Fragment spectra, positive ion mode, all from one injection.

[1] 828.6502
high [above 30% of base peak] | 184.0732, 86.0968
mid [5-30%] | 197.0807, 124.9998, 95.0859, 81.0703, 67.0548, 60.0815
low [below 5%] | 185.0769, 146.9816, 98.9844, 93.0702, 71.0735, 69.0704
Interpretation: C47H91NO8P+; most likely C47H90NO8P as [M+H]+. No structure assigned. Class: Glycerophospholipids. (p = 0.93). Eluted at 5.0 min.
Peak formulas, by exact mass: 60.0815 C3H10N+ | 67.0548 C5H7+ | 81.0703 C6H9+ | 86.0968 C5H12N+ | 95.0859 C7H11+ | 124.9998 C2H6O4P+ | 184.0732 C5H15NO4P+ | 197.0807 C10H13O4+

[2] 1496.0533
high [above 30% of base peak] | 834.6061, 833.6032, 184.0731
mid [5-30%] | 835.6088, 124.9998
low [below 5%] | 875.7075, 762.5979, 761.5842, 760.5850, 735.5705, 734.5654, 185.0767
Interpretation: Unassigned. Eluted at 5.0 min.

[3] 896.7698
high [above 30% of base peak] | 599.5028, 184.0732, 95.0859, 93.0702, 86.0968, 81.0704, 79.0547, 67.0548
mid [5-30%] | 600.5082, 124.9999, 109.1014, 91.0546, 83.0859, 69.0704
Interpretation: The ion is best explained as C57H102NO6+. Eluted at 5.1 min.
Peak formulas, by exact mass: 67.0548 C5H7+ | 69.0704 C5H9+ | 79.0547 C6H7+ | 81.0704 C6H9+ | 83.0859 C6H11+ | 86.0968 C5H12N+ | 91.0546 C7H7+ | 93.0702 C7H9+ | 95.0859 C7H11+ | 109.1014 C8H13+ | 184.0732 C9H12O4+• | 599.5028 C39H67O4+

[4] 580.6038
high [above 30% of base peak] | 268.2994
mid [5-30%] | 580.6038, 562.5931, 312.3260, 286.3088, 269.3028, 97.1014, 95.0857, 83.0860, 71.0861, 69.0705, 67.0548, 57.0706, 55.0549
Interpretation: C38H78NO2+; most likely C38H77NO2 as [M+H]+. No structure assigned. (p = 0.92). Eluted at 5.2 min.
Chance of each structure for C38H77NO2 [M+H]+: N-[(2S,3R)-3-hydroxyoctadecan-2-yl]icosanamide, CCCCCCCCCCCCCCCCCCCC(=O)NC(C)C(O)CCCCCCCCCCCCCCC 28% | N-(1-hydroxyoctadecan-2-yl)icosanamide, CCCCCCCCCCCCCCCCCCCC(=O)NC(CO)CCCCCCCCCCCCCCCC 7% | other 65%
Peak formulas, by exact mass: 55.0549 C4H7+ | 57.0706 C4H9+ | 67.0548 C5H7+ | 69.0705 C5H9+ | 71.0861 C5H11+ | 83.0860 C6H11+ | 95.0857 C7H11+ | 97.1014 C7H13+ | 268.2994 C18H38N+ | 312.3260 C20H42NO+ | 562.5931 C38H76NO+ loss of H2O | 580.6038 C38H78NO2+ (precursor)

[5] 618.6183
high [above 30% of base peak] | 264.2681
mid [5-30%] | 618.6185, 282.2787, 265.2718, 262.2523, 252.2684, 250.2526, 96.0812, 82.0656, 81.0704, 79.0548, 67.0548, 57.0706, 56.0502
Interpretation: [M+H-H2O]+ of Cer 18:1;O2/23:0, C41H81NO3 (rule-based lipid annotation). Eluted at 5.2 min.
Peak formulas, by exact mass: 56.0502 C3H6N+ | 57.0706 C4H9+ | 67.0548 C5H7+ | 79.0548 C6H7+ | 81.0704 C6H9+ | 82.0656 C5H8N+ | 96.0812 C6H10N+ | 250.2526 C17H32N+ | 252.2684 C17H34N+ | 262.2523 C18H32N+ | 264.2681 C18H34N+ | 282.2787 C18H36NO+ | 618.6185 C41H80NO2+ (precursor)

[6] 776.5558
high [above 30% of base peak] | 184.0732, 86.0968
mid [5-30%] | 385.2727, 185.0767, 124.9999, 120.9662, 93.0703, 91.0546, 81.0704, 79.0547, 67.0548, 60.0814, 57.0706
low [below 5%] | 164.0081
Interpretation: Ion formula C45H79NO7P+; adduct and structure open. Class: Glycerophospholipids. (p = 0.98). Eluted at 5.3 min.
Peak formulas, by exact mass: 57.0706 C4H9+ | 60.0814 C3H10N+ | 67.0548 C5H7+ | 79.0547 C6H7+ | 81.0704 C6H9+ | 86.0968 C5H12N+ | 91.0546 C7H7+ | 93.0703 C7H9+ | 124.9999 C2H6O4P+ | 184.0732 C5H15NO4P+ | 385.2727 C18H42O6P+

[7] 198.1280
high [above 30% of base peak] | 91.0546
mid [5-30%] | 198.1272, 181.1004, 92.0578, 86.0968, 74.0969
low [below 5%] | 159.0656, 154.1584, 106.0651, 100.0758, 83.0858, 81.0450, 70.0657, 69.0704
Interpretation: Ion formula C14H16N+; adduct and structure open. Class: Benzene and substituted derivatives. (p = 1.00). Eluted at 5.3 min.
Peak formulas, by exact mass: 69.0704 C5H9+ loss of C9H7N | 70.0657 C4H8N+ loss of C10H8 | 91.0546 C7H7+ loss of C7H9N | 198.1272 C14H16N+ (precursor)

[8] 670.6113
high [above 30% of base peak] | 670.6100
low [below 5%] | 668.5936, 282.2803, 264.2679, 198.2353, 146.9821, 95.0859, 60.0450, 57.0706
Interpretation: Lipid Cer 42:2;O2 (C42H81NO3, [M+Na]+); chains and positions are not fixed. This ion alone may not settle the call. (p = 0.92). Eluted at 5.5 min.
Peak formulas, by exact mass: 57.0706 C4H9+ | 60.0450 C2H6NO+ | 95.0859 C7H11+ | 264.2679 C16H35NNa+ | 282.2803 C18H36NO+ | 670.6100 C42H81NNaO3+ (precursor)

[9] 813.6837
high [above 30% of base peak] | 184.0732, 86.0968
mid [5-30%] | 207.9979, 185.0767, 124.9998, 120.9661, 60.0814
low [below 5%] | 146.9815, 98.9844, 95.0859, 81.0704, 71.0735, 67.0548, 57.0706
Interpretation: Lipid SM 42:2;O2 (C47H93N2O6P, [M+H]+); chains and positions are not fixed. (p = 0.98). Eluted at 5.5 min.
Peak formulas, by exact mass: 60.0814 C3H10N+ | 86.0968 C5H12N+ | 124.9998 C2H6O4P+ | 184.0732 C5H15NO4P+

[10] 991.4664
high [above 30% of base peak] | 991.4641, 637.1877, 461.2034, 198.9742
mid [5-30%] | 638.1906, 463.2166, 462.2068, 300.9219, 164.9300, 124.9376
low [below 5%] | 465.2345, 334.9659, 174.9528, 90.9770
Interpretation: Unassigned. Eluted at 5.6 min.

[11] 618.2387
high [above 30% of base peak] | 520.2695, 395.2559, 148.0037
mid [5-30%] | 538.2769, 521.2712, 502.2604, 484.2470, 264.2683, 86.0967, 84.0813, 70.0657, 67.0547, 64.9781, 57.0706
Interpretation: C26H45NNaO10S2+; most likely C26H45NO10S2 as [M+Na]+. No structure assigned. Class: Steroids and steroid derivatives. (p = 0.95). Eluted at 5.8 min.
Chance of each structure for C26H45NO10S2 [M+Na]+: 3-Sulfocholyltaurine, CC(CCC(=O)NCCS(=O)(=O)O)C1CCC2C3C(O)CC4CC(OS(=O)(=O)O)CCC4(C)C3CC(O)C12C 8% | CC(CCC(=O)NCCS(=O)(=O)O)C1CCC2C3C(OS(=O)(=O)O)C(O)C4CC(O)CCC4(C)C3CCC12C 3% | other 89%
Peak formulas, by exact mass: 57.0706 C4H9+ | 67.0547 C5H7+ | 70.0657 C4H8N+ | 84.0813 C5H10N+ | 86.0967 C5H12N+ | 264.2683 C18H34N+ | 538.2769 C26H43NaO10+•

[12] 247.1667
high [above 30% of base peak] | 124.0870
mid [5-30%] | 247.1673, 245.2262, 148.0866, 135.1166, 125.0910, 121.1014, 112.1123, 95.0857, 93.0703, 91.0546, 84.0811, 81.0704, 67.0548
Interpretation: Ion formula C12H19N6+; adduct and structure open. (p = 0.90). Eluted at 5.8 min.
Peak formulas, by exact mass: 67.0548 C5H7+ loss of C7H12N6 | 81.0704 C6H9+ loss of C6H10N6 | 84.0811 C5H10N+ loss of C7H9N5 | 91.0546 C7H7+ loss of C5H12N6 | 93.0703 C7H9+ loss of C5H10N6 | 95.0857 C7H11+ loss of C5H8N6 | 112.1123 C7H14N+ loss of C5H5N5 | 124.0870 C6H10N3+ loss of C6H9N3 | 148.0866 C8H10N3+ loss of C4H9N3 | 247.1673 C12H19N6+ (precursor)

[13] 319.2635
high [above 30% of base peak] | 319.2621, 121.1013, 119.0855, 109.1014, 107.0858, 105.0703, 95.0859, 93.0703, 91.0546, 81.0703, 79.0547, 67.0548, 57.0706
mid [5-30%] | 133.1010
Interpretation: Formula C21H34O2 ([M+H]+), rings plus double bonds: 5. No structure assigned. Eluted at 5.8 min.
Peak formulas, by exact mass: 57.0706 C4H9+ | 67.0548 C5H7+ | 79.0547 C6H7+ | 81.0703 C6H9+ | 91.0546 C7H7+ | 93.0703 C7H9+ | 95.0859 C7H11+ | 105.0703 C8H9+ | 107.0858 C8H11+ | 109.1014 C8H13+ | 119.0855 C9H11+ | 121.1013 C9H13+ loss of C12H22O2 | 133.1010 C10H13+ loss of C11H22O2 | 319.2621 C21H35O2+ (precursor)

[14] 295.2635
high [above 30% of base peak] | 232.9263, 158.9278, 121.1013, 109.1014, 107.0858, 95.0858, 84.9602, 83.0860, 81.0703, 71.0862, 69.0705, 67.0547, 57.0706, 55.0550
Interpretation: Formula only (level 4): ion C19H35O2+; adduct uncertain. Eluted at 5.9 min.
Peak formulas, by exact mass: 55.0550 C4H7+ | 57.0706 C4H9+ | 67.0547 C5H7+ | 69.0705 C5H9+ | 71.0862 C5H11+ | 81.0703 C6H9+ | 83.0860 C6H11+ | 95.0858 C7H11+ | 107.0858 C8H11+ loss of C11H24O2 | 109.1014 C8H13+ loss of C11H22O2 | 121.1013 C9H13+ loss of C10H22O2

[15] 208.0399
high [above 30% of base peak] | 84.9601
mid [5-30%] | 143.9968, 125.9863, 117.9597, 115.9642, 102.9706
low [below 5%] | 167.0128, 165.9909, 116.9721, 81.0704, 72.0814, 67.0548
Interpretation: Unknown. Eluted at 5.9 min.

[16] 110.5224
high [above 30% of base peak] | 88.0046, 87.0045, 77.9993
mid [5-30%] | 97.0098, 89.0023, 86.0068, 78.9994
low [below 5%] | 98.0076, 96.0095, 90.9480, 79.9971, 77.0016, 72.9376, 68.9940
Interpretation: No annotation. Eluted at 6.0 min.

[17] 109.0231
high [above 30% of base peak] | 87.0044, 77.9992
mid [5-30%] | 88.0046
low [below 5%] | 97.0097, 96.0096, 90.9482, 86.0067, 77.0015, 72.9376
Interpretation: No confident match or formula. Eluted at 6.0 min.

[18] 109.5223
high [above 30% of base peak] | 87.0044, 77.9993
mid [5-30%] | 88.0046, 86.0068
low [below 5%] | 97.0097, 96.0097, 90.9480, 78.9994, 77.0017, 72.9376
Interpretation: No annotation. Eluted at 6.1 min.

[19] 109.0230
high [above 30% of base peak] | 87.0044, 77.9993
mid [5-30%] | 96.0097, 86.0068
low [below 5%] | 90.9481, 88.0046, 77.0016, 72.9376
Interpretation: Unassigned. Eluted at 6.2 min.

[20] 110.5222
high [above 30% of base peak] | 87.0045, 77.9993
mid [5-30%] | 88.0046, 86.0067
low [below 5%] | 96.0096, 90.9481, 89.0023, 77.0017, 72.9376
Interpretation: No confident match or formula. Eluted at 6.3 min.

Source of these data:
Sample origin: Mus musculus
Acquired on: Q Exactive Plus
Study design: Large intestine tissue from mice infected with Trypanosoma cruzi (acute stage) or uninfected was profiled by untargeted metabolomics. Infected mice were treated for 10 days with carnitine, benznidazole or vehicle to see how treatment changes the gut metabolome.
Intestine segment position: B
Material: large intestine tissue
Time: 10 days of treatment
Health: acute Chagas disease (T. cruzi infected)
Treatment: vehicle
Project: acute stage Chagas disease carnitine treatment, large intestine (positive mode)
